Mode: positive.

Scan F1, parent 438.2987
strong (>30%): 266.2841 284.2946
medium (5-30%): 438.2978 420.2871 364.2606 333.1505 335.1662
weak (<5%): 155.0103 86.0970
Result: C21H44NO6P, seen as [M+H]+: LPE O-16:1. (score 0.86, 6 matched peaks). RT 1178 s.
Peak formulas, by exact mass: 155.0103 C3H8O5P+; 266.2841 C18H36N+; 284.2946 C18H38NO+; 364.2606 C18H39NO4P+; 420.2871 C21H43NO5P+; 438.2978 precursor

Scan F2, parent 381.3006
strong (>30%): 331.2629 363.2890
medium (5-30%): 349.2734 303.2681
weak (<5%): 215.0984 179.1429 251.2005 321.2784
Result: Ion formula C23H41O4+; adduct and structure open. Confidence 0.99. RT 1178 s.
Peak formulas, by exact mass: 303.2681 C21H35O+; 331.2629 C22H35O2+; 349.2734 C22H37O3+; 363.2890 C23H39O3+

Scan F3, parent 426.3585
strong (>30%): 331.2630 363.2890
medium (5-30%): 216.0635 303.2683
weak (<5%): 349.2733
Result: Ion C25H48NO4+, likely [M+NH4]+ of C25H44O4; structure open. Confidence 0.94. RT 1179 s.
Peak formulas, by exact mass: 331.2630 C22H35O2+; 349.2733 C22H37O3+; 363.2890 C23H39O3+

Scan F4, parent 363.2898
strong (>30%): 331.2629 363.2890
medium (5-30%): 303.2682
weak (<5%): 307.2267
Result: Ion formula C23H39O3+; adduct and structure open. Class: Fatty Acyls. Confidence 1.00. RT 1180 s.
Peak formulas, by exact mass: 303.2682 C21H35O+; 331.2629 C22H35O2+; 363.2890 precursor

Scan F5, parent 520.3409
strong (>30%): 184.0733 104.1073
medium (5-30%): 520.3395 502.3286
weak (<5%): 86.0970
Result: Fragments are those of a lysophosphatidylcholine. Mass fits LPC 18:2, C26H50NO7P, as [M+H]+. Double-bond position and branching are not determined. RT 1180 s.
Peak formulas, by exact mass: 104.1073 C5H14NO+; 184.0733 C5H15NO4P+; 502.3286 C26H49NO6P+; 520.3395 precursor

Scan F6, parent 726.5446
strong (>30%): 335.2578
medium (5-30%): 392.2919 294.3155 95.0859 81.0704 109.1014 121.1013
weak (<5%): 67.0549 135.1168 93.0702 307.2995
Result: Ion formula C41H77NO7P+; adduct and structure open. Class: Glycerophospholipids. Confidence 0.98. RT 1181 s.
Peak formulas, by exact mass: 67.0549 C5H7+; 81.0704 C6H9+; 95.0859 C7H11+; 109.1014 C8H13+; 121.1013 C9H13+; 294.3155 C20H40N+; 335.2578 C21H35O3+; 392.2919 C20H43NO4P+

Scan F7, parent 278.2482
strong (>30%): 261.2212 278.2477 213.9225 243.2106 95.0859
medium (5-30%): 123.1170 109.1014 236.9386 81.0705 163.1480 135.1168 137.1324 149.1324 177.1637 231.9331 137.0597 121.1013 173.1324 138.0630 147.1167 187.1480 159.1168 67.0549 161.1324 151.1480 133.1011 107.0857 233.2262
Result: Ion formula C18H32NO+; adduct and structure open. Confidence 0.92. RT 1181 s.
Peak formulas, by exact mass: 67.0549 C5H7+; 81.0705 C6H9+; 95.0859 C7H11+; 107.0857 C8H11+; 109.1014 C8H13+; 121.1013 C9H13+; 123.1170 C9H15+; 133.1011 C10H13+; 135.1168 C10H15+; 137.1324 C10H17+; 147.1167 C11H15+; 149.1324 C11H17+; 151.1480 C11H19+; 161.1324 C12H17+; 163.1480 C12H19+; 177.1637 C13H21+; 233.2262 C17H29+; 243.2106 C18H27+; 261.2212 C18H29O+; 278.2477 precursor

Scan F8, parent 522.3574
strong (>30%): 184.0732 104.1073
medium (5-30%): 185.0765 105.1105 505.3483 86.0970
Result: [M+H]+ of LPC 18:1, C26H52NO7P (rule-based lipid annotation). The chain is known only by its carbons and double bonds. RT 1181 s.
Peak formulas, by exact mass: 86.0970 C5H12N+; 104.1073 C5H14NO+; 184.0732 C5H15NO4P+

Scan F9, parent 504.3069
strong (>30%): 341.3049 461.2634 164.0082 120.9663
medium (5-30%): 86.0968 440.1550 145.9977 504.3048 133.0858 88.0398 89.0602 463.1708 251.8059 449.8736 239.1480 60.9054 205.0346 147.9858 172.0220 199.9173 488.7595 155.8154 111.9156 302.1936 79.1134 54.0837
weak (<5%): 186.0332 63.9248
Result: Ion formula C23H48NNaO7P+; adduct and structure open. Class: Glycerophospholipids. May be an in-source fragment. Confidence 1.00. RT 1182 s.
Peak formulas, by exact mass: 86.0968 C5H12N+; 88.0398 C3H6NO2+; 89.0602 C4H9O2+; 133.0858 C6H13O3+; 145.9977 C2H6NNaO3P+; 164.0082 C2H8NNaO4P+; 341.3049 C21H41O3+; 461.2634 C21H43NaO7P+; 504.3048 precursor

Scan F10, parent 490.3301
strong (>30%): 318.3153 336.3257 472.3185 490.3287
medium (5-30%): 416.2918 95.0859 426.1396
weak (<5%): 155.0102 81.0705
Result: Level 3: related to LPE O-18:2, with +C2H2 (+26.0157 Da). Ion C25H49NO6P+, neutral C25H48NO6P. The scaffold is a hypothesis. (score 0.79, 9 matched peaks). RT 1182 s.
Peak formulas, by exact mass: 81.0705 C6H9+; 95.0859 C7H11+; 155.0102 C3H8O5P+; 336.3257 C22H42NO+; 416.2918 C22H43NO4P+; 472.3185 C25H47NO5P+; 490.3287 precursor

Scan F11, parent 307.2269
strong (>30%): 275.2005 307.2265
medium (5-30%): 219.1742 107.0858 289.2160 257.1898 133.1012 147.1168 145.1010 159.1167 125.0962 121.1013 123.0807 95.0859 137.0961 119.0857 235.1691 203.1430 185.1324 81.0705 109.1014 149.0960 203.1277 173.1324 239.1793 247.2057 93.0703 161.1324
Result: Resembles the [M+H-2H2O]+ spectrum of FA 18:2;O3 (m/z 293.2111); the precursor differs by +CH2. That gives C19H31O3+. Reads as one more CH2 (methylated form or homolog). The formula is firmer than the structure. RT 1184 s.
Peak formulas, by exact mass: 81.0705 C6H9+; 93.0703 C7H9+; 95.0859 C7H11+; 107.0858 C8H11+; 109.1014 C8H13+; 119.0857 C9H11+; 121.1013 C9H13+; 123.0807 C8H11O+; 125.0962 C8H13O+; 133.1012 C10H13+; 137.0961 C9H13O+; 145.1010 C11H13+; 147.1168 C11H15+; 149.0960 C10H13O+; 159.1167 C12H15+; 161.1324 C12H17+; 173.1324 C13H17+; 239.1793 C18H23+; 247.2057 C17H27O+; 257.1898 C18H25O+; 275.2005 C18H27O2+; 289.2160 C19H29O2+; 307.2265 precursor

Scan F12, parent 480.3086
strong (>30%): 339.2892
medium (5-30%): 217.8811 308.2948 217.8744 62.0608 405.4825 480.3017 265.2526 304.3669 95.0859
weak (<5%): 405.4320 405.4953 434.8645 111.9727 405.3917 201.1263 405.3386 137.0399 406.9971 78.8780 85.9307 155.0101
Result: lysophosphatidylethanolamine; LPE 18:1; C23H46NO7P; [M+H]+. RT 1184 s.
Peak formulas, by exact mass: 62.0608 C2H8NO+; 95.0859 C7H11+; 155.0101 C3H8O5P+; 265.2526 C18H33O+; 308.2948 C20H38NO+; 339.2892 C21H39O3+

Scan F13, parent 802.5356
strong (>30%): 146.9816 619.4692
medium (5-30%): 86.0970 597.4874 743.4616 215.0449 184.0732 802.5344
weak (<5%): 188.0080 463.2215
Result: Ion C44H78NNaO8P+, likely [M+Na]+ of C44H78NO8P; structure open. Confidence 0.95. RT 1186 s.
Peak formulas, by exact mass: 86.0970 C5H12N+; 146.9816 C2H5NaO4P+; 188.0080 C4H8NNaO4P+; 215.0449 C7H13NaO4P+; 743.4616 C41H69NaO8P+; 802.5344 precursor

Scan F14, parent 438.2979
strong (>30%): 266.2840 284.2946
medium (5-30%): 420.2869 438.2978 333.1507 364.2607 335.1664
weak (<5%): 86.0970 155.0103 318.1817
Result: [M+H]+ of C21H44NO6P. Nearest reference: LPE O-16:1; the fit is partial. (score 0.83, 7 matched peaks). RT 1187 s.
Peak formulas, by exact mass: 155.0103 C3H8O5P+; 266.2840 C18H36N+; 284.2946 C18H38NO+; 364.2607 C18H39NO4P+; 420.2869 C21H43NO5P+; 438.2978 precursor

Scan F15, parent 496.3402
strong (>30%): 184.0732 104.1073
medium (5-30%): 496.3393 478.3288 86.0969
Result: Level 3: LPC 16:0 | C24H50NO7P | [M+H]+. RT 1189 s.
Peak formulas, by exact mass: 86.0969 C5H12N+; 104.1073 C5H14NO+; 184.0732 C5H15NO4P+; 478.3288 C24H49NO6P+; 496.3393 precursor

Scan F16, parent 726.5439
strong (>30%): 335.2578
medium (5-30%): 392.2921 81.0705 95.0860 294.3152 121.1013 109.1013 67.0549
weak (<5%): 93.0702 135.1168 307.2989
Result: Ion formula C41H77NO7P+; adduct and structure open. Confidence 0.98. RT 1189 s.
Peak formulas, by exact mass: 67.0549 C5H7+; 81.0705 C6H9+; 93.0702 C7H9+; 95.0860 C7H11+; 109.1013 C8H13+; 121.1013 C9H13+; 135.1168 C10H15+; 294.3152 C20H40N+; 335.2578 C21H35O3+; 392.2921 C20H43NO4P+

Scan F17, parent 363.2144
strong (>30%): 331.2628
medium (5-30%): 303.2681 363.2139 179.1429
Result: No confident match or formula. RT 1190 s.

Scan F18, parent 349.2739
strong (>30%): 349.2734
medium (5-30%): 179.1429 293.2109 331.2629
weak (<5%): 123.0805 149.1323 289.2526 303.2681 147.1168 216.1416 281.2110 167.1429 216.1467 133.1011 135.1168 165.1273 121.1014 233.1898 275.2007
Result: Ion formula C22H37O3+; adduct and structure open. Confidence 0.99. RT 1191 s.
Peak formulas, by exact mass: 121.1014 C9H13+; 123.0805 C8H11O+; 133.1011 C10H13+; 135.1168 C10H15+; 147.1168 C11H15+; 149.1323 C11H17+; 165.1273 C11H17O+; 167.1429 C11H19O+; 179.1429 C12H19O+; 233.1898 C16H25O+; 275.2007 C18H27O2+; 281.2110 C17H29O3+; 289.2526 C20H33O+; 293.2109 C18H29O3+; 303.2681 C21H35O+; 331.2629 C22H35O2+; 349.2734 precursor

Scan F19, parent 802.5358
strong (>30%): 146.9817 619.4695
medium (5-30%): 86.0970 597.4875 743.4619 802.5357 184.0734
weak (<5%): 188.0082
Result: Ion C44H78NNaO8P+, likely [M+Na]+ of C44H78NO8P; structure open. Confidence 0.96. RT 1194 s.
Peak formulas, by exact mass: 86.0970 C5H12N+; 146.9817 C2H5NaO4P+; 188.0082 C4H8NNaO4P+; 743.4619 C41H69NaO8P+; 802.5357 precursor

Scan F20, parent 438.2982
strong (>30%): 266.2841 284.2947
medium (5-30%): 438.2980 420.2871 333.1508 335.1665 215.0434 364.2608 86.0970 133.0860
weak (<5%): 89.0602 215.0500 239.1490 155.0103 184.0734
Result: Tentative: LPE O-16:1 (C21H44NO6P, [M+H]+). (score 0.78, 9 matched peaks). RT 1195 s.
Peak formulas, by exact mass: 155.0103 C3H8O5P+; 266.2841 C18H36N+; 284.2947 C18H38NO+; 364.2608 C18H39NO4P+; 420.2871 C21H43NO5P+; 438.2980 precursor

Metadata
Organism: Euploea core
MS platform: Q Exactive
Study design: Untargeted metabolomics of a gut segment (midgut, MG1) from the butterfly Euploea core.
Study: Euploeacore ECMG1gutsegment untargeted mzxml
